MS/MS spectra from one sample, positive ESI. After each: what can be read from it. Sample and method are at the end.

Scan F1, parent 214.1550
56.050 9 C3H6N+
69.070 4
95.086 3
109.101 13 C8H13+
137.096 7 C9H13O+
149.940 7
154.123 100 C9H16NO+
155.126 3
171.149 35 C9H19N2O+
Identity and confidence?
The ion is C10H20N3O2+. Retention 1.5 min.

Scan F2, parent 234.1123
84.960 17
88.022 5
120.045 100 C7H6NO+
158.060 4 C10H8NO+
170.097 20 C12H12N+
186.092 21 C12H12NO+
188.071 5 C11H10NO2+
189.131 4
198.092 7 C13H12NO+
210.951 17
216.066 16
216.102 9 C13H14NO2+
217.107 3
228.962 11
234.114 4 C13H16NO3+ (precursor)
Annotation?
The ion is C13H16NO3+. Retention 1.6 min.

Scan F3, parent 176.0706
69.070 5
74.931 4
76.928 3
77.006 5
97.008 4
106.992 5
118.065 3
125.003 14
128.050 9 C9H6N+
128.951 10
130.065 7 C9H8N+
135.946 3
146.060 100 C9H8NO+
146.961 7
147.064 4
148.076 5 C9H10NO+
151.938 4
153.956 3
158.003 4
176.071 4 C10H10NO2+ (precursor)
Identity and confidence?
Likely formula C10H9NO2 ([M+H]+, ion C10H10NO2+). Retention 1.7 min.
Possible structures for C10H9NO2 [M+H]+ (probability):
  0.50 Gentianine, C=Cc1cncc2c1CCOC2=O
  0.03 6-ethenyl-3,4-dihydropyrano[3,4-c]pyridin-1-one, C=Cc1cc2c(cn1)C(=O)OCC2
  0.47 not listed

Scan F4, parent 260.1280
56.991 5
57.086 4
74.931 12
84.960 7
86.060 6 C4H8NO+
142.086 21 C7H12NO2+
152.866 5
166.209 5
200.106 48 C13H14NO+
212.047 6
214.122 7 C14H16NO+
215.147 8
218.117 8 C13H16NO2+
224.128 5
237.908 7
242.118 26 C15H16NO2+
256.832 12
260.128 100 C15H18NO3+ (precursor)
Identity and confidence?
The ion is C15H18NO3+. Retention 1.8 min.

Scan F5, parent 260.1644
67.055 2 C5H7+
69.944 1
74.931 2
80.948 1
84.960 2
85.065 3 C5H9O+
86.060 2 C4H8NO+
95.085 2 C7H11+
127.914 2
142.123 4 C8H16NO+
147.083 14
148.076 3 C9H10NO+
151.805 2
161.084 7 C10H11NO+•
163.100 2
176.107 25 C11H14NO+
200.107 2 C13H14NO+
214.123 4 C14H16NO+
224.129 3
229.145 2
231.125 17 C14H17NO2+•
232.170 7 C15H22NO+
237.909 3
242.155 11 C16H20NO+
256.832 3
260.164 100 C16H22NO2+ (precursor)
What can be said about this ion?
The ion is C16H22NO2+. Retention 1.9 min.

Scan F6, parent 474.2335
81.070 9 C6H9+
84.081 9 C5H10N+
87.044 4 C4H7O2+
99.044 8 C5H7O2+
102.091 9 C5H12NO+
115.039 5 C5H7O3+
123.117 31 C9H15+
159.066 4
203.055 23 C8H11O6+
216.123 17 C10H18NO4+
220.082 5 C8H14NO6+
260.113 100 C11H18NO6+
261.116 6
286.129 5 C13H20NO6+
474.234 36 C22H36NO10+ (precursor)
What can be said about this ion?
Tentative composition C22H36NO10+. Retention 2.1 min.

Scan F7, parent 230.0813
55.018 32 C3H3O+
69.034 4 C4H5O+
74.060 7
81.070 4
102.091 9
123.117 10
146.096 9 C10H12N+
158.060 2
160.039 4 C9H6NO2+
174.091 43 C11H12NO+
176.071 44 C10H10NO2+
188.070 6 C11H10NO2+
202.086 81 C12H12NO2+
203.090 5
212.107 13
230.081 100 C13H12NO3+ (precursor)
Which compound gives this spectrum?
The ion is C13H12NO3+. Retention 2.1 min.

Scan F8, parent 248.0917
55.018 12 C3H3O+
69.034 4 C4H5O+
134.060 15 C8H8NO+
174.092 18 C11H12NO+
176.071 22 C10H10NO2+
188.071 3
200.107 4
202.086 38 C12H12NO2+
230.081 100 C13H12NO3+
230.119 3
231.085 6
Identity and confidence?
The ion is C13H14NO4+. Retention 2.1 min.

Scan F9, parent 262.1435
106.065 3
108.081 5 C7H10N+
134.060 100 C8H8NO+
148.076 21 C9H10NO+
160.076 4 C10H10NO+
198.128 16 C14H16N+
214.123 21 C14H16NO+
226.123 15 C15H16NO+
244.097 4
244.133 13 C15H18NO2+
262.145 4 C15H20NO3+ (precursor)
Identity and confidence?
The ion is C15H20NO3+. Retention 2.1 min.

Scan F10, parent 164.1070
107.073 4
116.966 6
122.096 70 C8H12N+
123.080 4
123.100 3
131.073 16 C9H9N+•
139.982 6
141.978 6
146.096 100 C10H12N+
147.100 6
164.107 75 C10H14NO+ (precursor)
Identity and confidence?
Likely formula C10H13NO ([M+H]+, ion C10H14NO+). Retention 2.1 min.

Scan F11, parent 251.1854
57.034 8 C3H5O+
59.050 100 C3H7O+
117.091 16 C6H13O2+
146.096 4
164.107 58
206.118 14
Identity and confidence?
Likely formula C12H26O5 ([M+H]+, ion C12H27O5+). Likely class: Organooxygen compounds. Retention 2.2 min.
Possible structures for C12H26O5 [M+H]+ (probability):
  0.52 Tetrapropylene glycol, CC(O)COC(C)COC(C)COC(C)CO
  0.05 CC(O)COC(C)COCC(C)OCC(C)O
  0.05 1-[2-[2-(2-hydroxypropoxy)propoxy]propoxy]propan-2-ol, CC(O)COCC(C)OCC(C)OCC(C)O
  0.05 CC(O)COCC(C)OC(C)COCC(C)O
  0.33 not listed

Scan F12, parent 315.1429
69.034 8 C4H5O+
87.044 4
102.091 24
107.086 5 C8H11+
123.117 4
129.055 10 C6H9O3+
133.065 100 C9H9O+
134.069 4
311.084 10
315.145 39 C15H23O7+ (precursor)
Which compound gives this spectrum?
Likely formula C15H22O7 ([M+H]+, ion C15H23O7+). Likely class: Benzene and substituted derivatives. Retention 2.2 min.
Possible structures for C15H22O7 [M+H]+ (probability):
  0.35 [(2S,3R,4R,5R)-2,3,4,5,6-pentahydroxyhexyl] 4-ethylbenzoate, CCc1ccc(C(=O)OCC(O)C(O)C(O)C(O)CO)cc1
  0.65 not listed

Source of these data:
Source given for the study: environmental samples
MS platform: Q Exactive
Preparation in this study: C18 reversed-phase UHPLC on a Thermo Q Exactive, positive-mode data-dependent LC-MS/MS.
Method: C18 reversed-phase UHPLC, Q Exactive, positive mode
Study: EMP 500 Metabolomics
